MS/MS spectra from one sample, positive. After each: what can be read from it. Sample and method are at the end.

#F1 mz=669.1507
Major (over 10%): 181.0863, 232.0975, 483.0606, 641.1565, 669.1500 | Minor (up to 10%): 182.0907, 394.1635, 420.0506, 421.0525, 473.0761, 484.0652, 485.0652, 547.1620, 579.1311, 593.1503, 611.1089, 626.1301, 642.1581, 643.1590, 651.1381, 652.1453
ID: C28H23F2N8O10+ fits the precursor and fragments; [M+H]+ of C28H22F2N8O10. Structure not assigned. RT = 553 s.
Assigned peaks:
- 611.1089: C25H17F2N8O9+ (loss of C3H6O)
- 641.1565: C27H23F2N8O9+ (loss of CO)
- 651.1381: C28H21F2N8O9+ (loss of H2O)
- 669.1500: C28H23F2N8O10+ precursor

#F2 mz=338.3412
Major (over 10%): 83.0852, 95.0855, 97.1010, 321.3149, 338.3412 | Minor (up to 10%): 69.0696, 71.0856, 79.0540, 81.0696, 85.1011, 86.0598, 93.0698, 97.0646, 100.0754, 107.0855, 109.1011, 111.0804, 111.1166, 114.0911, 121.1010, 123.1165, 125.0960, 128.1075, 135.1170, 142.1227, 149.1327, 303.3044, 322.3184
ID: The ion is C22H44NO+. Class: Fatty Acyls. May be an in-source fragment. RT = 1064 s.
Assigned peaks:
- 69.0696: C5H9+
- 71.0856: C5H11+
- 79.0540: C6H7+
- 81.0696: C6H9+
- 83.0852: C6H11+
- 85.1011: C6H13+
- 86.0598: C4H8NO+
- 93.0698: C7H9+
- 95.0855: C7H11+
- 97.0646: C6H9O+
- 97.1010: C7H13+
- 100.0754: C5H10NO+
- 107.0855: C8H11+
- 109.1011: C8H13+
- 111.0804: C7H11O+
- 111.1166: C8H15+
- 114.0911: C6H12NO+
- 121.1010: C9H13+
- 123.1165: C9H15+
- 125.0960: C8H13O+
- 128.1075: C7H14NO+
- 135.1170: C10H15+
- 142.1227: C8H16NO+
- 149.1327: C11H17+
- 303.3044: C22H39+ (loss of H2O + NH3)
- 321.3149: C22H41O+ (loss of NH3)
- 338.3412: C22H44NO+ precursor

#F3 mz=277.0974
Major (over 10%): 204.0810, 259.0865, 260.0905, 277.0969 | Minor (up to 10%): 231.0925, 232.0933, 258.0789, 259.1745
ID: Likely formula C17H12N2O2 ([M+H]+, ion C17H13N2O2+). RT = 510 s.
Assigned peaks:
- 204.0810: C15H10N+ (loss of C2H3NO2)
- 231.0925: C16H11N2+ (loss of CH2O2)
- 259.0865: C17H11N2O+ (loss of H2O)
- 277.0969: C17H13N2O2+ precursor

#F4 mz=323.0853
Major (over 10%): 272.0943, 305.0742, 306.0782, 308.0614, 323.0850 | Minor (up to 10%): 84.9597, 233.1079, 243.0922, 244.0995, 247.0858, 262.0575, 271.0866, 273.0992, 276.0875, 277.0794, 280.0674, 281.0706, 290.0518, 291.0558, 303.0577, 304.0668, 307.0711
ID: Likely formula C18H14N2O2S ([M+H]+, ion C18H15N2O2S+). RT = 644 s.
Assigned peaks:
- 243.0922: C17H11N2+ (loss of CH4O2S)
- 271.0866: C18H11N2O+ (loss of H4OS)
- 272.0943: C18H12N2O+•
- 277.0794: C17H13N2S+ (loss of CH2O2)
- 305.0742: C18H13N2OS+ (loss of H2O)
- 308.0614: C17H12N2O2S+•
- 323.0850: C18H15N2O2S+ precursor

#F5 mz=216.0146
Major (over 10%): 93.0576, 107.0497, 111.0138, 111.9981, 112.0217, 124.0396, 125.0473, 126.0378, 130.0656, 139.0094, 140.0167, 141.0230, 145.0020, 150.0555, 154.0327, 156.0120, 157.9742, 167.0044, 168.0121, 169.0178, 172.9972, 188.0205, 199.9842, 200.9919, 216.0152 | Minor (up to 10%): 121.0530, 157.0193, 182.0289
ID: Likely formula C8H9NO2S2 ([M+H]+, ion C8H10NO2S2+). Class: Organooxygen compounds. RT = 299 s.
Candidates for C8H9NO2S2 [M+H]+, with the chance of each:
- 0.08 CSC1=CC(=O)C(N)=C(SC)C1=O (in silico)
- 0.07 CSC1=C(SC)C(=O)C(N)=CC1=O (in silico)
- 0.85 not listed
Assigned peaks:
- 93.0576: C6H7N+•
- 107.0497: C7H7O+
- 111.0138: C5H5NS+•
- 111.9981: C5H4OS+•
- 112.0217: C5H6NS+
- 124.0396: C6H6NO2+ (loss of C2H4S2)
- 125.0473: C6H7NO2+•
- 126.0378: C6H8NS+ (loss of C2H2O2S)
- 139.0094: C6H5NOS+•
- 140.0167: C6H6NOS+ (loss of C2H4OS)
- 150.0555: C8H8NO2+ (loss of H2S2)
- 154.0327: C7H8NOS+ (loss of CH2OS)
- 156.0120: C6H6NO2S+ (loss of C2H4S)
- 167.0044: C7H5NO2S+•
- 168.0121: C7H6NO2S+ (loss of CH4S)
- 172.9972: C6H7NOS2+•
- 188.0205: C7H10NOS2+ (loss of CO)
- 199.9842: C7H6NO2S2+ (loss of CH4)
- 200.9919: C7H7NO2S2+•
- 216.0152: C8H10NO2S2+ precursor

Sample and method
Organism: Burkholderia
Mass spectrometer: impact
This injection: time: 24 h; strain: Burkholderia cenocepacia C5424; extract: ethyl acetate; medium: LB
Data set: Burkholderia trimethoprim LB
Keywords: Burkholderia, Trimethoprim
